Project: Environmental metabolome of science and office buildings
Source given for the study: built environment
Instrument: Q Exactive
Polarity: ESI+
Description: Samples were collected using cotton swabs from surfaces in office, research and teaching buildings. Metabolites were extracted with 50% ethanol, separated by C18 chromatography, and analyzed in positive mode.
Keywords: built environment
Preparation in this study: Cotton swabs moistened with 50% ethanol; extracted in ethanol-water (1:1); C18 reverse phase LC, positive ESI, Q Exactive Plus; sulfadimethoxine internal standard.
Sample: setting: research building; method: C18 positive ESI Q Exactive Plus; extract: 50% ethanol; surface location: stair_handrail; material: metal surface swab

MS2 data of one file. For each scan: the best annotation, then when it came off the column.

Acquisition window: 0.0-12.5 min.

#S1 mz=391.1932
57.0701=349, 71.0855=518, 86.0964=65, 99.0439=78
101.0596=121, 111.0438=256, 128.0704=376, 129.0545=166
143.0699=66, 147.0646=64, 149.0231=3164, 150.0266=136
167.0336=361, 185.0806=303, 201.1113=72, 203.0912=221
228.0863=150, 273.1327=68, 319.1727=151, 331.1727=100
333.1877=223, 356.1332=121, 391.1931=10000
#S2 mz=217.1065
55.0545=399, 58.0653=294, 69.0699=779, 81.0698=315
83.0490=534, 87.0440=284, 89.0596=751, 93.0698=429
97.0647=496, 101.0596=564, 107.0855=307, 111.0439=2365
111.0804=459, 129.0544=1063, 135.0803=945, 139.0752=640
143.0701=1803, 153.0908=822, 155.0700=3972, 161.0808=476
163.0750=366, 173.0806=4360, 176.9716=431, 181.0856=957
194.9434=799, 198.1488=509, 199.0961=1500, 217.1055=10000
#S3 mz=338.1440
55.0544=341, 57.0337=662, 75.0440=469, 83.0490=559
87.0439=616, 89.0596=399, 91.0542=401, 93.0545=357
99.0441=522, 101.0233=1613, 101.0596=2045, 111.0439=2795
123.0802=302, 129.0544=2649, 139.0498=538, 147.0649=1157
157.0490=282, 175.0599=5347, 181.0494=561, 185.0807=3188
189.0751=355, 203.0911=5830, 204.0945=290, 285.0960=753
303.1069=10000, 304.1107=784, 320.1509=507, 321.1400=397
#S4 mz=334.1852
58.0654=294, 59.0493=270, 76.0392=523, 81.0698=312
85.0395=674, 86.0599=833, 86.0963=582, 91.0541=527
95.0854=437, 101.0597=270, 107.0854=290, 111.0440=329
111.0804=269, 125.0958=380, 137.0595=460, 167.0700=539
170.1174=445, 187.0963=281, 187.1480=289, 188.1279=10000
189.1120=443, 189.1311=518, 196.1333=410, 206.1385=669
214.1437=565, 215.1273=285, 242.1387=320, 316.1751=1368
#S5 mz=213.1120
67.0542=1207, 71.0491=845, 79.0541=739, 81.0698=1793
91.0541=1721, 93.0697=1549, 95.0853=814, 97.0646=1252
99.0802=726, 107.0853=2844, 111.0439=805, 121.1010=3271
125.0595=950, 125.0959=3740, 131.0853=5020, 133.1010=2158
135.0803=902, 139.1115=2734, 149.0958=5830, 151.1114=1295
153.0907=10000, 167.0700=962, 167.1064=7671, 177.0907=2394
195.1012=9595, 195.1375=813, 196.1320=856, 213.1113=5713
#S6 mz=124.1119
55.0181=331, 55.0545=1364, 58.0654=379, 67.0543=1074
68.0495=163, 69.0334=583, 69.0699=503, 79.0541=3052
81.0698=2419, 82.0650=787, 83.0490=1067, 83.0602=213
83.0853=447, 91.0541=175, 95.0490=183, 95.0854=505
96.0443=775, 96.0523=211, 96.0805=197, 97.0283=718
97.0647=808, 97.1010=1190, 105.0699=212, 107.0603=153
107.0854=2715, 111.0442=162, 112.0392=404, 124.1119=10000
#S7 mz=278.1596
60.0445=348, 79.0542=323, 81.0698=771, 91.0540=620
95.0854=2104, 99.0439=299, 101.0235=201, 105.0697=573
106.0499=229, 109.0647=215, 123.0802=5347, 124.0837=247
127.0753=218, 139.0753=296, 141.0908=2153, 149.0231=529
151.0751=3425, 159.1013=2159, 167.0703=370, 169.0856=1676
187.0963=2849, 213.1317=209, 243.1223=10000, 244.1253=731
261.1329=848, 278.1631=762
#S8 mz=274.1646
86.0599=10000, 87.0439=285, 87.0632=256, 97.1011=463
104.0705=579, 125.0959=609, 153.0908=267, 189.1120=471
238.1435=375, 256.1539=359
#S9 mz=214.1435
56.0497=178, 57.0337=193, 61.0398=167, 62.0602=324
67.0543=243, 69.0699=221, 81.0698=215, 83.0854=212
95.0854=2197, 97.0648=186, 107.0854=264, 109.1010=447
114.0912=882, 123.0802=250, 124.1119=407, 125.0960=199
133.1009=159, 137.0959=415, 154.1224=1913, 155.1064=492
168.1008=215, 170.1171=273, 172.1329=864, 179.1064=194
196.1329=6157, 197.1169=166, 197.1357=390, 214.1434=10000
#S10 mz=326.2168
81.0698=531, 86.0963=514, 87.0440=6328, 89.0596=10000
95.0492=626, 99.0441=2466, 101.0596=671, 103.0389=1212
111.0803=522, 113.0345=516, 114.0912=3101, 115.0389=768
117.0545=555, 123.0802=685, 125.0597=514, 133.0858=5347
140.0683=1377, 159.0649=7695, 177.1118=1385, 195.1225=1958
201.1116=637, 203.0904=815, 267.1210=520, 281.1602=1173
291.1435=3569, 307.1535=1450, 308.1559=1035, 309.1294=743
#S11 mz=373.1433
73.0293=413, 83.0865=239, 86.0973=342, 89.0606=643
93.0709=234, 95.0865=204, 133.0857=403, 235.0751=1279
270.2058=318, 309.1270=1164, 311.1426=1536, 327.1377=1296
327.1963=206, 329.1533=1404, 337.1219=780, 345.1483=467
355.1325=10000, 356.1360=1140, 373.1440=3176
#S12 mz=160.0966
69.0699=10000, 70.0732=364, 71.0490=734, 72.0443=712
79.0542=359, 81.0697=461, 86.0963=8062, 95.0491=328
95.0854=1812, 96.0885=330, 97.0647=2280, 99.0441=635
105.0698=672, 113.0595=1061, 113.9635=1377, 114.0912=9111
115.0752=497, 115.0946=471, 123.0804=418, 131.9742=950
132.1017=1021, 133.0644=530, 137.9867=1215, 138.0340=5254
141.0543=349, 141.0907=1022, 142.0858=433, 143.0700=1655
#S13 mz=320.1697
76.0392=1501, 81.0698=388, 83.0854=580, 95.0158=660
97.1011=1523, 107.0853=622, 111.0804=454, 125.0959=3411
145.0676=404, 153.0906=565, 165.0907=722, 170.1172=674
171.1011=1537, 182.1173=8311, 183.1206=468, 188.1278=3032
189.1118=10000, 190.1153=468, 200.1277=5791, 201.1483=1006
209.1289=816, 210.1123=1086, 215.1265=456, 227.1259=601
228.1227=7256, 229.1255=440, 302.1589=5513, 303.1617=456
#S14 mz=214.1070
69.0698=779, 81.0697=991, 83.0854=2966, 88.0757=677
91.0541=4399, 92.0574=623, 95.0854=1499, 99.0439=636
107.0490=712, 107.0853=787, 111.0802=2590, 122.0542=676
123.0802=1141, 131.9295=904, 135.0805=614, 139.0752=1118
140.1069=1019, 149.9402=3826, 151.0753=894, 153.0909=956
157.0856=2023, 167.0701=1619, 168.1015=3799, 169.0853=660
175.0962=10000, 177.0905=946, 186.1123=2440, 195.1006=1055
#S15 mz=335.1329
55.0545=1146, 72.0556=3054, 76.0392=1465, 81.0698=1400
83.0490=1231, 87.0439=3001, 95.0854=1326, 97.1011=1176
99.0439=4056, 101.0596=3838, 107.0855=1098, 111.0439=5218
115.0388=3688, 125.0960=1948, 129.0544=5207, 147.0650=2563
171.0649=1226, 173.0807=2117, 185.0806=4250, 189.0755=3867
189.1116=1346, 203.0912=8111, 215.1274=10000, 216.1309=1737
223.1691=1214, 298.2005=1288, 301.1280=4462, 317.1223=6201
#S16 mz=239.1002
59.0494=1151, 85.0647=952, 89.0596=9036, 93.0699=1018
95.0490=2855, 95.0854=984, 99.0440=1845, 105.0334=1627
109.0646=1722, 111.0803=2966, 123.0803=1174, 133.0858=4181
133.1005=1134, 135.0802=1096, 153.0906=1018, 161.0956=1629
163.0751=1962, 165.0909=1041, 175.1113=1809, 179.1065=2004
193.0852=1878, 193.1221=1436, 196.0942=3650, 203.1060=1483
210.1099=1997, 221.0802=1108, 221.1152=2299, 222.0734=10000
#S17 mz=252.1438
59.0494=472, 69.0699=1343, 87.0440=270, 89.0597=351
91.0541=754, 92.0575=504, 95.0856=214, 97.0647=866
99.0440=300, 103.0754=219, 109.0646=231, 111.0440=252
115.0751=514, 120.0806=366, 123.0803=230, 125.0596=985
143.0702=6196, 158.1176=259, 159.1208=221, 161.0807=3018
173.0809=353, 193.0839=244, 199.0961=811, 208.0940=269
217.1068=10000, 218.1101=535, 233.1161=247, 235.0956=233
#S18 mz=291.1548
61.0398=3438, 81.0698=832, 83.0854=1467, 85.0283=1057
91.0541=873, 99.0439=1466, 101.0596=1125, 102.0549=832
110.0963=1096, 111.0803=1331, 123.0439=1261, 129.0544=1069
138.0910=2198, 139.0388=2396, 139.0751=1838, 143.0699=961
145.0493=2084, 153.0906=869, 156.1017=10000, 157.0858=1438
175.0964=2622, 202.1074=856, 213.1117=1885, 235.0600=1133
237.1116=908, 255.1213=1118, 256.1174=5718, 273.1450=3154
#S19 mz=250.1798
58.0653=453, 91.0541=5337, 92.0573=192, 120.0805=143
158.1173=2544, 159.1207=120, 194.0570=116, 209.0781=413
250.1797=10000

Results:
S1 (391.1932): Ion C16H32NaO9+, likely [M+Na]+ of C16H32O9; structure open. This ion alone may not settle the call. It comes off at 3.1 min.
Assigned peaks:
- m/z 57.0701 C4H9+
- m/z 71.0855 C5H11+
- m/z 111.0438 C6H7O2+
- m/z 129.0545 C6H9O3+
- m/z 149.0231 C8H5O3+
- m/z 167.0336 C8H7O4+
- m/z 185.0806 C9H13O4+
- m/z 203.0912 C9H15O5+ loss of C7H17NaO4
- m/z 319.1727 C13H28NaO7+ loss of C3H4O2
- m/z 333.1877 C14H30NaO7+ loss of C2H2O2
- m/z 391.1931 C16H32NaO9+ (precursor)
S2 (217.1065): Composition C10H17O5+; not identified further. It comes off at 2.3 min.
Assigned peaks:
- m/z 55.0545 C4H7+ loss of C6H10O5
- m/z 69.0699 C5H9+ loss of C5H8O5
- m/z 81.0698 C6H9+ loss of C4H8O5
- m/z 83.0490 C5H7O+ loss of C5H10O4
- m/z 87.0440 C4H7O2+ loss of C6H10O3
- m/z 89.0596 C4H9O2+ loss of C6H8O3
- m/z 93.0698 C7H9+ loss of C3H8O5
- m/z 97.0647 C6H9O+ loss of C4H8O4
- m/z 101.0596 C5H9O2+ loss of C5H8O3
- m/z 107.0855 C8H11+ loss of C2H6O5
- m/z 111.0439 C6H7O2+ loss of C4H10O3
- m/z 111.0804 C7H11O+ loss of C3H6O4
- m/z 129.0544 C6H9O3+ loss of C4H8O2
- m/z 135.0803 C9H11O+ loss of CH6O4
- m/z 139.0752 C8H11O2+ loss of C2H6O3
- m/z 143.0701 C7H11O3+ loss of C3H6O2
- m/z 153.0908 C9H13O2+ loss of CH2O2 + H2O
- m/z 155.0700 C8H11O3+ loss of C2H6O2
- m/z 161.0808 C7H13O4+ loss of C3H4O
- m/z 163.0750 C10H11O2+ loss of 3 H2O
- m/z 173.0806 C8H13O4+ loss of C2H4O
- m/z 181.0856 C10H13O3+ loss of 2 H2O
- m/z 199.0961 C10H15O4+ loss of H2O
- m/z 217.1055 C10H17O5+ (precursor)
S3 (338.1440): Ion C13H24NO9+, likely [M+NH4]+ of C13H20O9; structure open. It comes off at 2.8 min.
Assigned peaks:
- m/z 57.0337 C3H5O+
- m/z 75.0440 C3H7O2+
- m/z 83.0490 C5H7O+
- m/z 87.0439 C4H7O2+
- m/z 91.0542 C7H7+
- m/z 99.0441 C5H7O2+
- m/z 101.0233 C4H5O3+
- m/z 101.0596 C5H9O2+
- m/z 111.0439 C6H7O2+
- m/z 129.0544 C6H9O3+
- m/z 147.0649 C6H11O4+ loss of C7H13NO5
- m/z 175.0599 C7H11O5+ loss of C6H13NO4
- m/z 181.0494 C9H9O4+ loss of C4H15NO5
- m/z 185.0807 C9H13O4+ loss of C4H11NO5
- m/z 203.0911 C9H15O5+ loss of C4H9NO4
- m/z 285.0960 C13H17O7+ loss of 2 H2O + NH3
- m/z 303.1069 C13H19O8+ loss of H2O + NH3
S4 (334.1852): Ion C15H28NO7+, likely [M+H]+ of C15H27NO7; structure open. It comes off at 3.2 min.
Assigned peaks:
- m/z 76.0392 C2H6NO2+
- m/z 86.0599 C4H8NO+
- m/z 86.0963 C5H12N+
- m/z 91.0541 C7H7+
- m/z 95.0854 C7H11+
- m/z 137.0595 C8H9O2+ loss of C7H19NO5
- m/z 167.0700 C9H11O3+ loss of C6H17NO4
- m/z 170.1174 C9H16NO2+ loss of C6H12O5
- m/z 188.1279 C9H18NO3+ loss of C6H10O4
- m/z 189.1120 C9H17O4+ loss of C6H11NO3
- m/z 196.1333 C11H18NO2+ loss of C4H10O5
- m/z 206.1385 C9H20NO4+ loss of C6H8O3
- m/z 214.1437 C11H20NO3+ loss of C4H8O4
- m/z 316.1751 C15H26NO6+ loss of H2O
S5 (213.1120): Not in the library, but it fragments like Hydroxyphenyllactic acid (O=C(O)C(O)Cc1ccc(O)cc1) offset by +30.0470 = +C2H6. Likely C11H16O4, observed as [M+H]+. The scaffold is a hypothesis. It comes off at 3.1 min.
Assigned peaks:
- m/z 67.0542 C5H7+ loss of C6H10O4
- m/z 71.0491 C4H7O+ loss of C7H10O3
- m/z 79.0541 C6H7+ loss of C5H10O4
- m/z 81.0698 C6H9+ loss of C5H8O4
- m/z 91.0541 C7H7+ loss of C4H10O4
- m/z 93.0697 C7H9+ loss of C4H8O4
- m/z 95.0853 C7H11+ loss of C4H6O4
- m/z 97.0646 C6H9O+ loss of C5H8O3
- m/z 121.1010 C9H13+ loss of C2H4O4
- m/z 125.0959 C8H13O+ loss of C3H4O3
- m/z 135.0803 C9H11O+ loss of C2H6O3
- m/z 139.1115 C9H15O+ loss of C2H2O3
- m/z 149.0958 C10H13O+ loss of CH2O2 + H2O
- m/z 153.0907 C9H13O2+ loss of C2H4O2
- m/z 167.1064 C10H15O2+ loss of CH2O2
- m/z 177.0907 C11H13O2+ loss of 2 H2O
- m/z 195.1012 C11H15O3+ loss of H2O
- m/z 213.1113 C11H17O4+ (precursor)
S6 (124.1119): Composition C8H14N+; not identified further. It comes off at 2.7 min.
Assigned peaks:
- m/z 55.0545 C4H7+ loss of C4H7N
- m/z 58.0654 C3H8N+ loss of C5H6
- m/z 67.0543 C5H7+ loss of C3H7N
- m/z 68.0495 C4H6N+ loss of C4H8
- m/z 69.0699 C5H9+ loss of C3H5N
- m/z 79.0541 C6H7+ loss of C2H7N
- m/z 81.0698 C6H9+ loss of C2H5N
- m/z 82.0650 C5H8N+ loss of C3H6
- m/z 83.0853 C6H11+ loss of C2H3N
- m/z 95.0854 C7H11+ loss of CH3N
- m/z 96.0805 C6H10N+ loss of C2H4
- m/z 97.1010 C7H13+ loss of HCN
- m/z 107.0854 C8H11+ loss of NH3
- m/z 124.1119 C8H14N+ (precursor)
S7 (278.1596): Composition C12H24NO6+; not identified further. It comes off at 2.6 min.
Assigned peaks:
- m/z 81.0698 C6H9+ loss of C6H15NO6
- m/z 91.0540 C7H7+ loss of C5H17NO6
- m/z 95.0854 C7H11+ loss of C5H13NO6
- m/z 105.0697 C8H9+ loss of C4H15NO6
- m/z 123.0802 C8H11O+ loss of C4H13NO5
- m/z 141.0908 C8H13O2+ loss of C4H11NO4
- m/z 149.0231 C8H5O3+ loss of C4H19NO3
- m/z 151.0751 C9H11O2+ loss of C3H13NO4
- m/z 159.1013 C8H15O3+ loss of C4H9NO3
- m/z 169.0856 C9H13O3+ loss of C3H11NO3
- m/z 187.0963 C9H15O4+ loss of C3H9NO2
- m/z 243.1223 C12H19O5+ loss of H2O + NH3
- m/z 261.1329 C12H21O6+ loss of NH3
S8 (274.1646): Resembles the [M+H]+ spectrum of 3-hydroxynonanoyl GABA (CCCCCCC(O)CC(=O)NCCCC(=O)O, m/z 260.1856); the precursor differs by +O -H2. Formula C13H23NO5, [M+H]+. Most simply CH2 oxidized to a carbonyl, position undetermined. The link is tentative. It comes off at 3.2 min.
Assigned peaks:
- m/z 86.0599 C4H8NO+ loss of C9H16O4
- m/z 87.0439 C4H7O2+ loss of C9H17NO3
- m/z 97.1011 C7H13+ loss of C6H11NO5
- m/z 104.0705 C4H10NO2+ loss of C9H14O3
- m/z 125.0959 C8H13O+ loss of C5H11NO4
- m/z 153.0908 C9H13O2+ loss of C4H11NO3
- m/z 238.1435 C13H20NO3+ loss of 2 H2O
- m/z 256.1539 C13H22NO4+ loss of H2O
S9 (214.1435): Composition C11H20NO3+; not identified further. It comes off at 2.8 min.
Assigned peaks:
- m/z 62.0602 C2H8NO+ loss of C9H12O2
- m/z 95.0854 C7H11+ loss of C4H9NO3
- m/z 107.0854 C8H11+ loss of C3H9NO3
- m/z 109.1010 C8H13+ loss of C3H7NO3
- m/z 114.0912 C6H12NO+ loss of C5H8O2
- m/z 123.0802 C8H11O+ loss of C3H9NO2
- m/z 124.1119 C8H14N+ loss of C3H6O3
- m/z 137.0959 C9H13O+ loss of C2H7NO2
- m/z 154.1224 C9H16NO+ loss of C2H4O2
- m/z 155.1064 C9H15O2+ loss of C2H5NO
- m/z 170.1171 C9H16NO2+ loss of C2H4O
- m/z 172.1329 C9H18NO2+ loss of C2H2O
- m/z 196.1329 C11H18NO2+ loss of H2O
- m/z 214.1434 C11H20NO3+ (precursor)
S10 (326.2168): Composition C14H32NO7+; not identified further. It comes off at 2.6 min.
Assigned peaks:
- m/z 81.0698 C6H9+
- m/z 87.0440 C4H7O2+
- m/z 89.0596 C4H9O2+
- m/z 95.0492 C6H7O+
- m/z 99.0441 C5H7O2+
- m/z 101.0596 C5H9O2+
- m/z 103.0389 C4H7O3+
- m/z 111.0803 C7H11O+
- m/z 115.0389 C5H7O3+
- m/z 117.0545 C5H9O3+
- m/z 123.0802 C8H11O+
- m/z 125.0597 C7H9O2+
- m/z 133.0858 C6H13O3+ loss of C8H19NO4
- m/z 159.0649 C7H11O4+ loss of C7H21NO3
- m/z 177.1118 C8H17O4+ loss of C6H15NO3
- m/z 195.1225 C8H19O5+ loss of C6H13NO2
S11 (373.1433): Formula only (level 4): ion C24H21O4+; adduct uncertain. It comes off at 2.9 min.
Assigned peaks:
- m/z 235.0751 C16H11O2+ loss of C8H10O2
- m/z 309.1270 C23H17O+ loss of CH2O2 + H2O
- m/z 311.1426 C23H19O+ loss of CH2O3
- m/z 327.1377 C23H19O2+ loss of CH2O2
- m/z 329.1533 C23H21O2+ loss of CO2
- m/z 337.1219 C24H17O2+ loss of 2 H2O
- m/z 345.1483 C23H21O3+ loss of CO
- m/z 355.1325 C24H19O3+ loss of H2O
- m/z 373.1440 C24H21O4+ (precursor)
S12 (160.0966): Ion C7H14NO3+, likely [M+H]+ of C7H13NO3; structure open. It comes off at 2.2 min.
Assigned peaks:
- m/z 69.0699 C5H9+ loss of C2H5NO3
- m/z 71.0490 C4H7O+ loss of C3H7NO2
- m/z 72.0443 C3H6NO+ loss of C4H8O2
- m/z 81.0697 C6H9+ loss of CH5NO3
- m/z 86.0963 C5H12N+ loss of C2H2O3
- m/z 97.0647 C6H9O+ loss of CH5NO2
- m/z 99.0441 C5H7O2+ loss of C2H7NO
- m/z 113.0595 C6H9O2+ loss of CH5NO
- m/z 114.0912 C6H12NO+ loss of CH2O2
- m/z 115.0752 C6H11O2+ loss of CH3NO
- m/z 132.1017 C6H14NO2+ loss of CO
- m/z 142.0858 C7H12NO2+ loss of H2O
- m/z 143.0700 C7H11O3+ loss of NH3
S13 (320.1697): Ion C14H26NO7+, likely [M+H]+ of C14H25NO7; structure open. It comes off at 2.9 min.
Chance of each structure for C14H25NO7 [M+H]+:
- O=C(O)CNC(=O)CCCCCCCC(=O)OCC(O)CO (in silico) 0.18
- other 0.82
Assigned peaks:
- m/z 76.0392 C2H6NO2+
- m/z 83.0854 C6H11+
- m/z 97.1011 C7H13+
- m/z 107.0853 C8H11+
- m/z 111.0804 C7H11O+
- m/z 125.0959 C8H13O+ loss of C6H13NO6
- m/z 153.0906 C9H13O2+ loss of C5H13NO5
- m/z 165.0907 C10H13O2+ loss of C4H13NO5
- m/z 170.1172 C9H16NO2+ loss of C5H10O5
- m/z 171.1011 C9H15O3+ loss of C5H11NO4
- m/z 182.1173 C10H16NO2+ loss of C4H10O5
- m/z 188.1278 C9H18NO3+ loss of C5H8O4
- m/z 189.1118 C9H17O4+ loss of C5H9NO3
- m/z 200.1277 C10H18NO3+ loss of C4H8O4
- m/z 201.1483 C11H21O3+ loss of C3H5NO4
- m/z 210.1123 C11H16NO3+ loss of C3H10O4
- m/z 215.1265 C11H19O4+ loss of C3H7NO3
- m/z 228.1227 C11H18NO4+ loss of C3H8O3
- m/z 302.1589 C14H24NO6+ loss of H2O
S14 (214.1070): Composition C10H16NO4+; not identified further. Possibly formed in the source. It comes off at 2.0 min.
Assigned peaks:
- m/z 69.0698 C5H9+ loss of C5H7NO4
- m/z 81.0697 C6H9+ loss of C4H7NO4
- m/z 83.0854 C6H11+ loss of C4H5NO4
- m/z 88.0757 C4H10NO+ loss of C6H6O3
- m/z 91.0541 C7H7+ loss of C3H9NO4
- m/z 95.0854 C7H11+ loss of C3H5NO4
- m/z 99.0439 C5H7O2+ loss of C5H9NO2
- m/z 107.0490 C7H7O+ loss of C3H9NO3
- m/z 107.0853 C8H11+ loss of C2H5NO4
- m/z 111.0802 C7H11O+ loss of C3H5NO3
- m/z 123.0802 C8H11O+ loss of C2H5NO3
- m/z 135.0805 C9H11O+ loss of CH5NO3
- m/z 139.0752 C8H11O2+ loss of C2H5NO2
- m/z 140.1069 C8H14NO+ loss of C2H2O3
- m/z 151.0753 C9H11O2+ loss of CH5NO2
- m/z 153.0909 C9H13O2+ loss of CH3NO2
- m/z 157.0856 C8H13O3+ loss of C2H3NO
- m/z 167.0701 C9H11O3+ loss of CH5NO
- m/z 168.1015 C9H14NO2+ loss of CH2O2
- m/z 169.0853 C9H13O3+ loss of CH3NO
- m/z 175.0962 C8H15O4+ loss of C2HN
- m/z 186.1123 C9H16NO3+ loss of CO
S15 (335.1329): Ion formula probably C14H23O9+. It comes off at 3.0 min.
Assigned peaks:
- m/z 55.0545 C4H7+
- m/z 81.0698 C6H9+
- m/z 83.0490 C5H7O+
- m/z 87.0439 C4H7O2+
- m/z 95.0854 C7H11+
- m/z 97.1011 C7H13+
- m/z 99.0439 C5H7O2+
- m/z 101.0596 C5H9O2+
- m/z 107.0855 C8H11+
- m/z 111.0439 C6H7O2+
- m/z 115.0388 C5H7O3+
- m/z 125.0960 C8H13O+
- m/z 129.0544 C6H9O3+
- m/z 147.0650 C6H11O4+ loss of C8H12O5
- m/z 171.0649 C8H11O4+ loss of C6H12O5
- m/z 173.0807 C8H13O4+ loss of C6H10O5
- m/z 185.0806 C9H13O4+ loss of C5H10O5
- m/z 189.0755 C8H13O5+ loss of C6H10O4
- m/z 189.1116 C9H17O4+ loss of C5H6O5
- m/z 203.0912 C9H15O5+ loss of C5H8O4
- m/z 215.1274 C11H19O4+ loss of C3H4O5
- m/z 317.1223 C14H21O8+ loss of H2O
S16 (239.1002): Ion C9H16N2NaO4+, likely [M+Na]+ of C9H16N2O4; structure open. This ion alone may not settle the call. It comes off at 2.7 min.
Assigned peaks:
- m/z 59.0494 C3H7O+ loss of C6H9N2NaO3
- m/z 85.0647 C5H9O+ loss of C4H7N2NaO3
- m/z 89.0596 C4H9O2+ loss of C5H7N2NaO2
- m/z 93.0699 C7H9+ loss of C2H7N2NaO4
- m/z 95.0490 C6H7O+ loss of C3H9N2NaO3
- m/z 95.0854 C7H11+ loss of C2H5N2NaO4
- m/z 99.0440 C5H7O2+ loss of C4H9N2NaO2
- m/z 105.0334 C7H5O+ loss of C2H11N2NaO3
- m/z 109.0646 C7H9O+ loss of C2H7N2NaO3
- m/z 111.0803 C7H11O+ loss of C2H5N2NaO3
- m/z 123.0803 C8H11O+ loss of CH5N2NaO3
- m/z 133.0858 C6H13O3+ loss of C3H3N2NaO
- m/z 153.0906 C9H13O2+ loss of H3N2NaO2
- m/z 196.0942 C8H15NNaO3+ loss of HNCO
- m/z 222.0734 C9H13NNaO4+ loss of NH3
S17 (252.1438): Composition C10H22NO6+; not identified further. It comes off at 2.1 min.
Assigned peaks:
- m/z 59.0494 C3H7O+ loss of C7H15NO5
- m/z 69.0699 C5H9+ loss of C5H13NO6
- m/z 91.0541 C7H7+ loss of C3H15NO6
- m/z 97.0647 C6H9O+ loss of C4H13NO5
- m/z 115.0751 C6H11O2+ loss of C4H11NO4
- m/z 125.0596 C7H9O2+ loss of C3H13NO4
- m/z 143.0702 C7H11O3+ loss of C3H11NO3
- m/z 161.0807 C7H13O4+ loss of C3H9NO2
- m/z 199.0961 C10H15O4+ loss of 2 H2O + NH3
- m/z 217.1068 C10H17O5+ loss of H2O + NH3
S18 (291.1548): Ion formula probably C12H23N2O6+. It comes off at 2.8 min.
Assigned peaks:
- m/z 81.0698 C6H9+
- m/z 83.0854 C6H11+
- m/z 85.0283 C4H5O2+
- m/z 91.0541 C7H7+
- m/z 99.0439 C5H7O2+ loss of C7H16N2O4
- m/z 101.0596 C5H9O2+ loss of C7H14N2O4
- m/z 102.0549 C4H8NO2+ loss of C8H15NO4
- m/z 110.0963 C7H12N+ loss of C5H11NO6
- m/z 111.0803 C7H11O+ loss of C5H12N2O5
- m/z 123.0439 C7H7O2+ loss of C5H16N2O4
- m/z 129.0544 C6H9O3+ loss of C6H14N2O3
- m/z 138.0910 C8H12NO+ loss of C4H11NO5
- m/z 139.0388 C7H7O3+ loss of C5H16N2O3
- m/z 139.0751 C8H11O2+ loss of C4H12N2O4
- m/z 143.0699 C7H11O3+ loss of C5H12N2O3
- m/z 145.0493 C6H9O4+ loss of C6H14N2O2
- m/z 153.0906 C9H13O2+ loss of C3H10N2O4
- m/z 156.1017 C8H14NO2+ loss of C4H9NO4
- m/z 157.0858 C8H13O3+ loss of C4H10N2O3
- m/z 175.0964 C8H15O4+ loss of C4H8N2O2
- m/z 202.1074 C9H16NO4+ loss of C3H7NO2
- m/z 213.1117 C11H17O4+ loss of CH6N2O2
- m/z 256.1174 C12H18NO5+ loss of H2O + NH3
- m/z 273.1450 C12H21N2O5+ loss of H2O
S19 (250.1798): Ion C15H24NO2+, likely [M]+ of C15H24NO2; structure open. It comes off at 2.3 min.
Chance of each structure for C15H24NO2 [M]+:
- C[N+](C)(CCCCCC(=O)O)Cc1ccccc1 (in silico) 0.23
- other 0.77
Assigned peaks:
- m/z 58.0653 C3H8N+ loss of C12H16O2
- m/z 91.0541 C7H7+ loss of C8H17NO2
- m/z 158.1173 C8H16NO2+ loss of C7H8
- m/z 250.1797 C15H24NO2+ (precursor)
